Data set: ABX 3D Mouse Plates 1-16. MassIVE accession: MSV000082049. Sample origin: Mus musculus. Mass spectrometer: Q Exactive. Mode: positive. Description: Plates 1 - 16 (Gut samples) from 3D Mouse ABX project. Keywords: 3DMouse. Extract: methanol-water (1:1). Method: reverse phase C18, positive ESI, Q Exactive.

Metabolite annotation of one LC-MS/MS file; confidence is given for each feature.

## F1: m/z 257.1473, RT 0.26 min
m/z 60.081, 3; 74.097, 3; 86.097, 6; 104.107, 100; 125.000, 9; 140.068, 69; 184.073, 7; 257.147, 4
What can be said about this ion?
The ion is C10H22N2NaO4+. (p = 0.93).
Peak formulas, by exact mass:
257.147 = C10H22N2NaO4+ (precursor)
140.068 = C5H11NNaO2+
104.107 = C5H14NO+
86.097 = C5H12N+

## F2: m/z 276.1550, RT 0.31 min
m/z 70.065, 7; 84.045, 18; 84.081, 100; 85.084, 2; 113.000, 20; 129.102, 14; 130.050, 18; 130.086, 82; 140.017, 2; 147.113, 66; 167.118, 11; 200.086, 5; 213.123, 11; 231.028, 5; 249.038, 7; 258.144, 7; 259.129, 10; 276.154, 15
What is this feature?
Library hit: NC(CCCCNC(=O)CCC(N)C(=O)O)C(=O)O; C11H21N3O5; [M+H]+.
Peak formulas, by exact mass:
276.154 = C11H22N3O5+ (precursor)
259.129 = C11H19N2O5+ (NH3 lost)
258.144 = C11H20N3O4+ (H2O lost)
213.123 = C10H17N2O3+ (CH5NO2 lost)
167.118 = C9H15N2O+
147.113 = C6H15N2O2+ (*NCCCCC(N)C(=O)O)
130.086 = C6H12NO2+ (*CCCCC(N)C(=O)O)
130.050 = C5H8NO3+ (*C(=O)CCC(N)C(=O)O)
129.102 = C6H13N2O+
84.081 = C5H10N+
84.045 = C4H6NO+
70.065 = C4H8N+

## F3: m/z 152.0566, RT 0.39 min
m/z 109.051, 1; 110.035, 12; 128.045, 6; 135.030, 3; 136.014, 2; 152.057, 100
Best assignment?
The ion is C5H6N5O+. (p = 1.00).
Peak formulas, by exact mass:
152.057 = C5H6N5O+ (precursor)
135.030 = C5H3N4O+ (NH3 lost)
110.035 = C4H4N3O+ (CH2N2 lost)
109.051 = C4H5N4+ (HNCO lost)

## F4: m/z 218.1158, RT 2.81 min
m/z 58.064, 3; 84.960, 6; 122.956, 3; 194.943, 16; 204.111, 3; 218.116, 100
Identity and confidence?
No confident match or formula.

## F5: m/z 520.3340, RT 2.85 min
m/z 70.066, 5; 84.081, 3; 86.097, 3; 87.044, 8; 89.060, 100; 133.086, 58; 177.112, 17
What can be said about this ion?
The ion is C22H50NO12+. (p = 0.98).
Peak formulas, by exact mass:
177.112 = C8H17O4+
133.086 = C6H13O3+
89.060 = C4H9O2+
87.044 = C4H7O2+

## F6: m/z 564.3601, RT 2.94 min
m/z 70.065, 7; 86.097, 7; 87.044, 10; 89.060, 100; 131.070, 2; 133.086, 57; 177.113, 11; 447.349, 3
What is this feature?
The ion is C24H54NO13+. (p = 1.00).
Peak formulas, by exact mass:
177.113 = C8H17O4+
133.086 = C6H13O3+
89.060 = C4H9O2+
87.044 = C4H7O2+

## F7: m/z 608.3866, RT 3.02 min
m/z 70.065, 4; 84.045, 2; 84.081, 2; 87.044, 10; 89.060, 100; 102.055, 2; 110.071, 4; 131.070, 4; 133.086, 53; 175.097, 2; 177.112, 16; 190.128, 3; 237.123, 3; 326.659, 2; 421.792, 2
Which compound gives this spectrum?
Best structure, with high confidence: HO-PEG13-OH, OCCOCCOCCOCCOCCOCCOCCOCCOCCOCCOCCOCCOCCO (C26H54O14, [M+NH4]+). Class: Organooxygen compounds. (p = 0.96).
Peak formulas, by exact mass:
177.112 = C8H17O4+ (*CCOCCOCCOCCO)
133.086 = C6H13O3+ (*CCOCCOCCO)
131.070 = C6H11O3+
89.060 = C4H9O2+ (*CCOCCO)
87.044 = C4H7O2+
Structure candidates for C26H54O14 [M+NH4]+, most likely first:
HO-PEG13-OH, OCCOCCOCCOCCOCCOCCOCCOCCOCCOCCOCCOCCOCCO: 96%
something else: 4%

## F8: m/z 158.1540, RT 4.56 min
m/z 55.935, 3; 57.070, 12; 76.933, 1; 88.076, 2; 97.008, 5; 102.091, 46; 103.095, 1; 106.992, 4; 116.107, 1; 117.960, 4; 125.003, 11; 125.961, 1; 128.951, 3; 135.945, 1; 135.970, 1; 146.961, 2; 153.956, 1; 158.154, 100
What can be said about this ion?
The ion is C9H20NO+. (p = 1.00).
Peak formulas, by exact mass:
158.154 = C9H20NO+ (precursor)
102.091 = C5H12NO+ (C4H8 lost)
88.076 = C4H10NO+ (C5H10 lost)
57.070 = C4H9+

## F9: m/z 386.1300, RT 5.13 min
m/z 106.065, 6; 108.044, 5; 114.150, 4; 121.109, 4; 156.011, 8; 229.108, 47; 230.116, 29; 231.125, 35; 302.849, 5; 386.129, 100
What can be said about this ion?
Ion C18H20N5O3S+, likely [M+H]+ of C18H19N5O3S; structure open. (p = 0.98).
Peak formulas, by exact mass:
386.129 = C18H20N5O3S+ (precursor)
231.125 = C12H15N4O+
230.116 = C12H14N4O+•
229.108 = C12H13N4O+
156.011 = C6H6NO2S+
108.044 = C6H6NO+
106.065 = C7H8N+
Structure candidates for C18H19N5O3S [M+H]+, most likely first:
Nc1ccc(S(=O)(=O)Nc2nc3ccccc3nc2N2CCOCC2)cc1: 11%
something else: 89%

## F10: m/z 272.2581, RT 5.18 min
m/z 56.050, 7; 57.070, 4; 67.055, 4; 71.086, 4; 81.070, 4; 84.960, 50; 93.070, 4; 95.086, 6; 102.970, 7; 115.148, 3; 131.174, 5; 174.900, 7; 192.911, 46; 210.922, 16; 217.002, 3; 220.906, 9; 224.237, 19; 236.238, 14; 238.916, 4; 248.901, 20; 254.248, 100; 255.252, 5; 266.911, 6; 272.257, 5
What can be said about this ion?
The ion is C16H34NO2+. Another ion of the same compound would help confirm this. (p = 0.92).
Peak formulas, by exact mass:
272.257 = C16H34NO2+ (precursor)
254.248 = C16H32NO+ (H2O lost)
236.238 = C16H30N+ (2 H2O lost)
224.237 = C15H30N+ (CH4O2 lost)
95.086 = C7H11+
93.070 = C7H9+
56.050 = C3H6N+

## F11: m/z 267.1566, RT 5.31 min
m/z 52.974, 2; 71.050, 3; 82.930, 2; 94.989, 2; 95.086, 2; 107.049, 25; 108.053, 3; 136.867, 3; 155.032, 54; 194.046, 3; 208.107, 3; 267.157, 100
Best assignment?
Ion C13H24NaO4+, likely [M+Na]+ of C13H24O4; structure open. (p = 0.92).
Peak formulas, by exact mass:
267.157 = C13H24NaO4+ (precursor)
155.032 = C5H8NaO4+
107.049 = C7H7O+
95.086 = C7H11+
71.050 = C4H7O+

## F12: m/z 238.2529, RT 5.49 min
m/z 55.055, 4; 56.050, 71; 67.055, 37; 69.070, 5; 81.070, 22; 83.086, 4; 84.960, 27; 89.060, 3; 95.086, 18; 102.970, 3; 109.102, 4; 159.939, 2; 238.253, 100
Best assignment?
The ion is C16H32N+. (p = 0.99).
Peak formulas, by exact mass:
238.253 = C16H32N+ (precursor)
109.102 = C8H13+
95.086 = C7H11+
83.086 = C6H11+
81.070 = C6H9+
69.070 = C5H9+
67.055 = C5H7+
56.050 = C3H6N+
55.055 = C4H7+

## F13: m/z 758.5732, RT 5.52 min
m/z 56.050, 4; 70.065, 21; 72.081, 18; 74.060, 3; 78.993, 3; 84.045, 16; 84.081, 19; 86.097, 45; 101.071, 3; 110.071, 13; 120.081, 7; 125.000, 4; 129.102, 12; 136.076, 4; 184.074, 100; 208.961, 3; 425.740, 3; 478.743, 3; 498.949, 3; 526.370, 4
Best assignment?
phosphatidylcholine; PC 34:2; C42H80NO8P; [M+H]+.
Peak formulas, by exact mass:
184.074 = C5H15NO4P+
120.081 = C8H10N+
86.097 = C5H12N+
84.081 = C5H10N+
84.045 = C4H6NO+
72.081 = C4H10N+
70.065 = C4H8N+

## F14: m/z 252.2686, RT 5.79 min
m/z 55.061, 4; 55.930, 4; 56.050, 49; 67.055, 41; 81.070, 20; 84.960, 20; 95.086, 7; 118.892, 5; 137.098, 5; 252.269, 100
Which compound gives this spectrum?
The ion is C17H34N+. (p = 0.99).
Peak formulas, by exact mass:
252.269 = C17H34N+ (precursor)
95.086 = C7H11+
81.070 = C6H9+
67.055 = C5H7+
56.050 = C3H6N+

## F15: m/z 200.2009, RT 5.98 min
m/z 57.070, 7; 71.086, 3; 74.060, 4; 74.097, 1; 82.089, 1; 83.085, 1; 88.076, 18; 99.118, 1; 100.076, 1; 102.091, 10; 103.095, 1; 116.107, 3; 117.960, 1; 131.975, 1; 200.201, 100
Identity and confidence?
Ion C12H26NO+, likely [M+H]+ of C12H25NO; structure open. (p = 0.99).
Peak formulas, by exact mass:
200.201 = C12H26NO+ (precursor)
116.107 = C6H14NO+ (C6H12 lost)
102.091 = C5H12NO+ (C7H14 lost)
100.076 = C5H10NO+
88.076 = C4H10NO+
74.097 = C4H12N+
74.060 = C3H8NO+
71.086 = C5H11+
57.070 = C4H9+
Structure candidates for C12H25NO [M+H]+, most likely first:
Dodecanamide, CCCCCCCCCCCC(N)=O: 38%
N,N-Dimethyldecanamide, CCCCCCCCCC(=O)N(C)C: 6%
something else: 56%

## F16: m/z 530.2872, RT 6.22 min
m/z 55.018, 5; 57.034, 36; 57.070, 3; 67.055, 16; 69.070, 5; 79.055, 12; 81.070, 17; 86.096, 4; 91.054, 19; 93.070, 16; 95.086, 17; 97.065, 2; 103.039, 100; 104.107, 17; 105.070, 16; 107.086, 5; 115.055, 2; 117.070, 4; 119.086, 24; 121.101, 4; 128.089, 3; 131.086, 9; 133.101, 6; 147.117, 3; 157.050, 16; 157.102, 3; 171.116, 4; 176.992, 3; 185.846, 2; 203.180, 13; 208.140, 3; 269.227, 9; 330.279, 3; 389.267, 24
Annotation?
Best ion formula, uncertain: C26H45NO8P+.
Peak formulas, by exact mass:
389.267 = C24H37O4+
269.227 = C20H29+
203.180 = C15H23+
171.116 = C13H15+
157.050 = C7H9O4+
133.101 = C10H13+
131.086 = C10H11+
121.101 = C9H13+
119.086 = C9H11+
117.070 = C9H9+
107.086 = C8H11+
105.070 = C8H9+
104.107 = C5H14NO+
103.039 = C4H7O3+
95.086 = C7H11+
93.070 = C7H9+
91.054 = C7H7+
86.096 = C5H12N+
81.070 = C6H9+
79.055 = C6H7+
69.070 = C5H9+
67.055 = C5H7+
57.034 = C3H5O+
55.018 = C3H3O+

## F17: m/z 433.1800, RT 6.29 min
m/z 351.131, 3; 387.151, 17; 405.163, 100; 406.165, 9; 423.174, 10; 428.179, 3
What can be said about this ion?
No confident match or formula.

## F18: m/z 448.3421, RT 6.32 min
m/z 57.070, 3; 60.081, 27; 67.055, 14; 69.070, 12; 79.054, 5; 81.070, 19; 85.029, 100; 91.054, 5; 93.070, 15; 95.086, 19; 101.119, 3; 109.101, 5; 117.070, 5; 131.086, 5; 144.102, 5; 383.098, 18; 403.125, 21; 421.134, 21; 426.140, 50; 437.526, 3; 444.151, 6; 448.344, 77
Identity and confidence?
The ion is C27H46NO4+. (p = 1.00).
Peak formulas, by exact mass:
448.344 = C27H46NO4+ (precursor)
144.102 = C7H14NO2+
131.086 = C10H11+
117.070 = C9H9+
109.101 = C8H13+
95.086 = C7H11+
93.070 = C7H9+
91.054 = C7H7+
85.029 = C4H5O2+
81.070 = C6H9+
79.054 = C6H7+
69.070 = C5H9+
67.055 = C5H7+
60.081 = C3H10N+
